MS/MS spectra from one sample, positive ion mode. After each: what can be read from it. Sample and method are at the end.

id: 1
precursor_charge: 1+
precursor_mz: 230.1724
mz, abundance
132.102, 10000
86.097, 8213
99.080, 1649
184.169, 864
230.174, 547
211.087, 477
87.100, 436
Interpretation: Likely formula C12H23NO3 ([M+H]+, ion C12H24NO3+). Likely class: Carboxylic acids and derivatives. Estimated probability 1.00. It comes off at 7.6 min.
Annotated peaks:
- 86.097 C5H12N+
- 99.080 C6H11O+
- 132.102 C6H14NO2+ loss of C6H10O
- 184.169 C11H22NO+ loss of CH2O2
- 230.174 C12H24NO3+ (precursor)

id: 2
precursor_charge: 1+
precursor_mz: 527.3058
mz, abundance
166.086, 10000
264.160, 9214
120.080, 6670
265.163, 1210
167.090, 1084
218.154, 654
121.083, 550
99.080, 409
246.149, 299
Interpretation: Composition C30H43N2O6+; not identified further. Likely class: Carboxylic acids and derivatives. Estimated probability 0.96. It comes off at 8.0 min.
Annotated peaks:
- 99.080 C6H11O+
- 120.080 C8H10N+
- 166.086 C9H12NO2+
- 218.154 C14H20NO+
- 264.160 C15H22NO3+

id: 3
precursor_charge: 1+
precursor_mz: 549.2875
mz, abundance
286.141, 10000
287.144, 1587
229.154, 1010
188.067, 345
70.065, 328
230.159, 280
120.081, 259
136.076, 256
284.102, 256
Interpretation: Composition C30H42N2NaO6+; not identified further. Likely class: Carboxylic acids and derivatives. Estimated probability 0.95. It comes off at 8.0 min.
Annotated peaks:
- 229.154 C11H21N2O3+
- 286.141 C15H21NNaO3+

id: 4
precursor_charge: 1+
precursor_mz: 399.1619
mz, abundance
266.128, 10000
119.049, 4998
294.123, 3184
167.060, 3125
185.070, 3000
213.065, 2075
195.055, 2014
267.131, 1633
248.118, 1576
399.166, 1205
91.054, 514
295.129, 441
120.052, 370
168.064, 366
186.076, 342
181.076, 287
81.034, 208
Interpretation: Likely formula C20H22N4O5 ([M+H]+, ion C20H23N4O5+). Estimated probability 0.95. It comes off at 8.2 min.
Annotated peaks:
- 91.054 C7H7+
- 119.049 C8H7O+
- 167.060 C11H7N2+
- 185.070 C11H9N2O+
- 195.055 C12H7N2O+
- 213.065 C12H9N2O2+
- 248.118 C16H14N3+
- 266.128 C16H16N3O+
- 294.123 C17H16N3O2+
- 399.166 C20H23N4O5+ (precursor)
Possible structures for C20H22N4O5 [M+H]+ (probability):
- CC(C)C(NC(=O)c1cc2c(cn1)[nH]c1ccccc12)C(=O)NC(CO)C(=O)O (in silico): 0.21
- other: 0.79

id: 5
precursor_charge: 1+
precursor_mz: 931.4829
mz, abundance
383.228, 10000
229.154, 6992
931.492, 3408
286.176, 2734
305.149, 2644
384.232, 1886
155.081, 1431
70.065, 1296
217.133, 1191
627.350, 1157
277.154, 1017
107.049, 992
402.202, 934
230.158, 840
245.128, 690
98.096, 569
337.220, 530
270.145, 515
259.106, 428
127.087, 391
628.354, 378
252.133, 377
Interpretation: Likely formula C48H66N8O11 ([M+H]+, ion C48H67N8O11+). Estimated probability 0.93. It comes off at 8.4 min.
Annotated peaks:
- 70.065 C4H8N+
- 98.096 C6H12N+
- 107.049 C7H7O+
- 155.081 C7H11N2O2+
- 217.133 C13H17N2O+
- 229.154 C11H21N2O3+
- 245.128 C14H17N2O2+
- 259.106 C14H15N2O3+
- 270.145 C12H20N3O4+
- 277.154 C15H21N2O3+
- 286.176 C13H24N3O4+
- 337.220 C12H29N6O5+
- 931.492 C48H67N8O11+ (precursor)

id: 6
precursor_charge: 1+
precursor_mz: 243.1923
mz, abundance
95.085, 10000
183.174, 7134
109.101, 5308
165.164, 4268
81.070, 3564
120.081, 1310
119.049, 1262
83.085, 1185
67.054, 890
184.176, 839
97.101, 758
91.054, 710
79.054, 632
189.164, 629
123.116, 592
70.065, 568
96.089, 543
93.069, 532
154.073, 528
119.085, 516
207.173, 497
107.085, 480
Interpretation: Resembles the [M+H]+ spectrum of FA 12:1;O (m/z 215.1642); the precursor differs by +C2H4. So [M+H]+ of C14H26O3. Suggests C2H4 more (chain two carbons longer, or two methyls). The scaffold is a hypothesis. It comes off at 8.5 min.
Annotated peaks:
- 67.054 C5H7+
- 79.054 C6H7+
- 81.070 C6H9+
- 83.085 C6H11+
- 91.054 C7H7+
- 93.069 C7H9+
- 95.085 C7H11+
- 97.101 C7H13+
- 107.085 C8H11+
- 109.101 C8H13+
- 119.085 C9H11+
- 123.116 C9H15+
- 165.164 C12H21+ loss of C2H6O3
- 183.174 C12H23O+ loss of C2H4O2
- 189.164 C14H21+ loss of 3 H2O

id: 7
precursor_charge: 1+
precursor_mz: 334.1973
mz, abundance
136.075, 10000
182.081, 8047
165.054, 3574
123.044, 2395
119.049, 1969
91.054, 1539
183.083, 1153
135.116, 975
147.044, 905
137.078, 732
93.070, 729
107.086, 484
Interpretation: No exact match. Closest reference: FA 11:1 amide of tyrosine ([M+H]+ 348.2169), shifted by -14.0157 (-CH2). That gives C19H27NO4 ([M+H]+). Likely change: one CH2 fewer (demethylated form or lower homolog). It comes off at 8.9 min.
Annotated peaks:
- 91.054 C7H7+
- 93.070 C7H9+
- 107.086 C8H11+
- 119.049 C8H7O+
- 123.044 C7H7O2+
- 135.116 C10H15+
- 136.075 C8H10NO+
- 147.044 C9H7O2+
- 165.054 C9H9O3+
- 182.081 C9H12NO3+

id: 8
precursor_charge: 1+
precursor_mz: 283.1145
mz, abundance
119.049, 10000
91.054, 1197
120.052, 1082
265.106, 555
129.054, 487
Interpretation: Best formula C14H18O6 as [M+H]+; not identified further. It comes off at 9.2 min.
Annotated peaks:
- 91.054 C7H7+
- 119.049 C8H7O+
- 129.054 C6H9O3+
- 265.106 C14H17O5+ loss of H2O

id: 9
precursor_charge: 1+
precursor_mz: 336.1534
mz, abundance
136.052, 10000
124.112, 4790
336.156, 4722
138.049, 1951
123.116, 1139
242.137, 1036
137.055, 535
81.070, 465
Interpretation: Composition C19H23NNaO3+; not identified further. This ion alone may not settle the call. Estimated probability 0.93. It comes off at 9.5 min.
Annotated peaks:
- 81.070 C6H9+
- 124.112 C8H14N+
- 136.052 C8H8O2+•
- 336.156 C19H23NNaO3+ (precursor)

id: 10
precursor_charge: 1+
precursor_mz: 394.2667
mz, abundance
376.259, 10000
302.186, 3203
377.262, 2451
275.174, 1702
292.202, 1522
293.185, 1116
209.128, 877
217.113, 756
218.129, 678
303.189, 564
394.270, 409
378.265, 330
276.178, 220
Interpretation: Likely formula C21H35N3O4 ([M+H]+, ion C21H36N3O4+). Estimated probability 0.81. It comes off at 9.5 min.
Annotated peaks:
- 209.128 C11H17N2O2+
- 218.129 C12H16N3O+
- 275.174 C16H23N2O2+
- 292.202 C16H26N3O2+
- 293.185 C16H25N2O3+
- 302.186 C19H26O3+•
- 376.259 C21H34N3O3+ loss of H2O
- 394.270 C21H36N3O4+ (precursor)
Possible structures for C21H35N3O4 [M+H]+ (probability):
- CC(C)(C)C(=O)NCC1OC(Cc2cc(CN3CCCCC3)on2)CCC1O (in silico): 0.10
- other: 0.90

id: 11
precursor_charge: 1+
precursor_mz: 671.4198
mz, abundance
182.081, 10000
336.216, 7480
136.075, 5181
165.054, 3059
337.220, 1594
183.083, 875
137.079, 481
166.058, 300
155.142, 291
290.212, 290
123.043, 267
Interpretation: Composition C38H59N2O8+; not identified further. Likely class: Carboxylic acids and derivatives. Estimated probability 1.00. It comes off at 9.7 min.
Annotated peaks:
- 136.075 C8H10NO+
- 165.054 C9H9O3+
- 182.081 C9H12NO3+
- 336.216 C19H30NO4+

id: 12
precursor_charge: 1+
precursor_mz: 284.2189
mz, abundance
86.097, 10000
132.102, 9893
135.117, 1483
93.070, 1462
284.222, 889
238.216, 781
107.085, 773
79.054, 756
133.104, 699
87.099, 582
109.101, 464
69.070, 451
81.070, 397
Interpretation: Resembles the [M+H]+ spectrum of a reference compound (CCCCCCCCCC(=O)N=C(C(=O)O)C(C)C, m/z 270.2064); the precursor differs by +CH2. So [M+H]+ of C16H29NO3. Probably one more CH2 (methylated form or homolog); the site is not known. It comes off at 10.4 min.
Annotated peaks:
- 69.070 C5H9+
- 79.054 C6H7+
- 81.070 C6H9+
- 86.097 C5H12N+
- 93.070 C7H9+
- 107.085 C8H11+
- 109.101 C8H13+
- 132.102 C6H14NO2+
- 135.117 C10H15+
- 238.216 C15H28NO+ loss of CH2O2
- 284.222 C16H30NO3+ (precursor)

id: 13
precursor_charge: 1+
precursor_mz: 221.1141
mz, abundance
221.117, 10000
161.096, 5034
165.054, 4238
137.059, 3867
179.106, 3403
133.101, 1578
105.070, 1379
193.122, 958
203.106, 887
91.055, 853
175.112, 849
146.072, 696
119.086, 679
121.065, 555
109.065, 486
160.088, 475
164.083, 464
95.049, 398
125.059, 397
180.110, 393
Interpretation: Composition C13H17O3+; not identified further. Estimated probability 1.00. It comes off at 11.8 min.
Annotated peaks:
- 91.055 C7H7+
- 95.049 C6H7O+
- 105.070 C8H9+
- 109.065 C7H9O+
- 119.086 C9H11+
- 121.065 C8H9O+
- 125.059 C7H9O2+ loss of C6H8O
- 133.101 C10H13+ loss of C3H4O3
- 137.059 C8H9O2+ loss of C5H8O
- 146.072 C10H10O+•
- 161.096 C11H13O+ loss of C2H4O2
- 165.054 C9H9O3+ loss of C4H8
- 175.112 C12H15O+ loss of CH2O2
- 179.106 C11H15O2+ loss of C2H2O
- 193.122 C12H17O2+ loss of CO
- 203.106 C13H15O2+ loss of H2O
- 221.117 C13H17O3+ (precursor)

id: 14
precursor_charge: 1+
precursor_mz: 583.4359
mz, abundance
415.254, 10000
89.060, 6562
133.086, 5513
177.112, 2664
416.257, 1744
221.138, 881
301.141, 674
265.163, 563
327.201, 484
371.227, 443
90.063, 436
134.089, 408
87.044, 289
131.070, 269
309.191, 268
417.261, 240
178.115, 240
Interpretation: Likely formula C30H62O10 ([M+H]+, ion C30H63O10+). Likely class: Organooxygen compounds. Estimated probability 0.98. It comes off at 12.9 min.
Annotated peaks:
- 89.060 C4H9O2+
- 133.086 C6H13O3+
- 177.112 C8H17O4+
- 221.138 C10H21O5+
- 265.163 C12H25O6+
- 327.201 C14H31O8+
- 371.227 C16H35O9+
- 415.254 C18H39O10+
Possible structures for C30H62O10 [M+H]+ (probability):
- Polidocanol, CCCCCCCCCCCCOCCOCCOCCOCCOCCOCCOCCOCCOCCO: 0.30
- CCCCCCCCCCC(C)OCCOCCOCCOCCOCCOCCOCCOCCOCCO (in silico): 0.03
- other: 0.67

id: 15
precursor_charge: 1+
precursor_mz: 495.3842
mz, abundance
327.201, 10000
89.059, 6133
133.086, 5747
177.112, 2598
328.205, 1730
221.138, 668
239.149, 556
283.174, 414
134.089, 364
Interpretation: Likely formula C26H54O8 ([M+H]+, ion C26H55O8+). Likely class: Organooxygen compounds. Estimated probability 0.96. It comes off at 12.9 min.
Annotated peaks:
- 89.059 C4H9O2+
- 133.086 C6H13O3+
- 177.112 C8H17O4+
- 221.138 C10H21O5+
- 239.149 C10H23O6+
- 283.174 C12H27O7+
- 327.201 C14H31O8+
Possible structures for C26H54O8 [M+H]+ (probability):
- Dodecylheptaglycol, CCCCCCCCCCCCOCCOCCOCCOCCOCCOCCOCCO: 0.45
- CCCCCCCC(CCCC)OCCOCCOCCOCCOCCOCCOCCO: 0.04
- CCCCCCCCCCC(C)OCCOCCOCCOCCOCCOCCOCCO (in silico): 0.03
- other: 0.48

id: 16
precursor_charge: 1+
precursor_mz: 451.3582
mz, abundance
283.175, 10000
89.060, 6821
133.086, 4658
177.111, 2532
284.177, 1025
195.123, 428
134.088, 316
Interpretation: Likely formula C24H50O7 ([M+H]+, ion C24H51O7+). Likely class: Organooxygen compounds. Estimated probability 0.92. It comes off at 12.9 min.
Annotated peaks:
- 195.123 C8H19O5+
- 283.175 C12H27O7+
Possible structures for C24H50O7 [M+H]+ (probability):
- Hexaethylene glycol monododecyl ether, CCCCCCCCCCCCOCCOCCOCCOCCOCCOCCO: 0.28
- CCCCCCCCCCC(C)OCCOCCOCCOCCOCCOCCO (in silico): 0.06
- other: 0.66

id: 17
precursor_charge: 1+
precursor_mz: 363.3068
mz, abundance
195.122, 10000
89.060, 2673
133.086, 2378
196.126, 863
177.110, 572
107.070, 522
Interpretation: Likely formula C20H42O5 ([M+H]+, ion C20H43O5+). Likely class: Organooxygen compounds. Estimated probability 0.97. It comes off at 13.0 min.
Annotated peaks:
- 107.070 C4H11O3+
- 195.122 C8H19O5+
Possible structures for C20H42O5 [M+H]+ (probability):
- 3,6,9,12-Tetraoxatetracosan-1-ol, CCCCCCCCCCCCOCCOCCOCCOCCO: 0.30
- 2-[2-[2-(2-dodecan-2-yloxyethoxy)ethoxy]ethoxy]ethanol, CCCCCCCCCCC(C)OCCOCCOCCOCCO: 0.08
- other: 0.62

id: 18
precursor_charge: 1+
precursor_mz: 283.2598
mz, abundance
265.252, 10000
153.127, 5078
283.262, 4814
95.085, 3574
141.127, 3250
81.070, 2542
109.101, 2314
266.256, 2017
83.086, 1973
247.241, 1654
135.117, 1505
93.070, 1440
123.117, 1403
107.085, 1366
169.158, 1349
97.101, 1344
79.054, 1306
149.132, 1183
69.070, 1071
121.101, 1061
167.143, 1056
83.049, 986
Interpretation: Composition C18H35O2+; not identified further. Estimated probability 0.98. It comes off at 13.4 min.
Annotated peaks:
- 69.070 C5H9+
- 79.054 C6H7+
- 81.070 C6H9+
- 83.049 C5H7O+
- 83.086 C6H11+
- 93.070 C7H9+
- 95.085 C7H11+
- 97.101 C7H13+
- 107.085 C8H11+
- 109.101 C8H13+
- 121.101 C9H13+
- 123.117 C9H15+
- 135.117 C10H15+
- 141.127 C9H17O+
- 149.132 C11H17+
- 153.127 C10H17O+
- 167.143 C11H19O+
- 169.158 C11H21O+
- 247.241 C18H31+ loss of 2 H2O
- 265.252 C18H33O+ loss of H2O
- 283.262 C18H35O2+ (precursor)

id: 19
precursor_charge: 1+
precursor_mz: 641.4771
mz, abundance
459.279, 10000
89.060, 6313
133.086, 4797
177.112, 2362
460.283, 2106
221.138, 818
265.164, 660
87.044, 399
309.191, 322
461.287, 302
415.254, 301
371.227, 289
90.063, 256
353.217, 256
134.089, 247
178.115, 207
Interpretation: Likely formula C33H68O11 ([M+H]+, ion C33H69O11+). Likely class: Organooxygen compounds. Estimated probability 0.94. It comes off at 13.6 min.
Annotated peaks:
- 89.060 C4H9O2+
- 133.086 C6H13O3+
- 177.112 C8H17O4+
- 221.138 C10H21O5+
- 265.164 C12H25O6+
- 459.279 C20H43O11+
Possible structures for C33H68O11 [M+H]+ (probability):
- CCCCCCCCCCCC(C)OCCOCCOCCOCCOCCOCCOCCOCCOCCOCCO: 0.24
- C13-Alcohol-10-ethoxylate, CCCCCCCCCCCCCOCCOCCOCCOCCOCCOCCOCCOCCOCCOCCO: 0.04
- other: 0.72

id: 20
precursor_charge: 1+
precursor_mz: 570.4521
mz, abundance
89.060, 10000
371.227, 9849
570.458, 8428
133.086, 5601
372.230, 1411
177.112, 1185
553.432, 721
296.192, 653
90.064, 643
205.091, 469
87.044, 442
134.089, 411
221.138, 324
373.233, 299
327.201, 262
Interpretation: Likely formula C29H60O9 ([M+NH4]+, ion C29H64NO9+). Likely class: Organooxygen compounds. Estimated probability 0.95. It comes off at 13.7 min.
Annotated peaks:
- 87.044 C4H7O2+
- 89.060 C4H9O2+
- 133.086 C6H13O3+
- 177.112 C8H17O4+
- 371.227 C16H35O9+
- 553.432 C29H61O9+ loss of NH3
- 570.458 C29H64NO9+ (precursor)
Possible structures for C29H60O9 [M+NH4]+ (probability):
- CCCCCCCCCCCC(C)OCCOCCOCCOCCOCCOCCOCCOCCO: 0.26
- CCCCCCCCCCCCCOCCOCCOCCOCCOCCOCCOCCOCCO: 0.14
- CCCCCCCCCCC(CC)OCCOCCOCCOCCOCCOCCOCCOCCO (in silico): 0.04
- CCCCCCC(CCCCCC)OCCOCCOCCOCCOCCOCCOCCOCCO (in silico): 0.03
- other: 0.53

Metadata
Instrument: impact
Time: 48 h
Extract: ethyl acetate
Medium: LB
Treatment: untreated control
Run type: medium control
Title: Burkholderia trimethoprim LB
Repository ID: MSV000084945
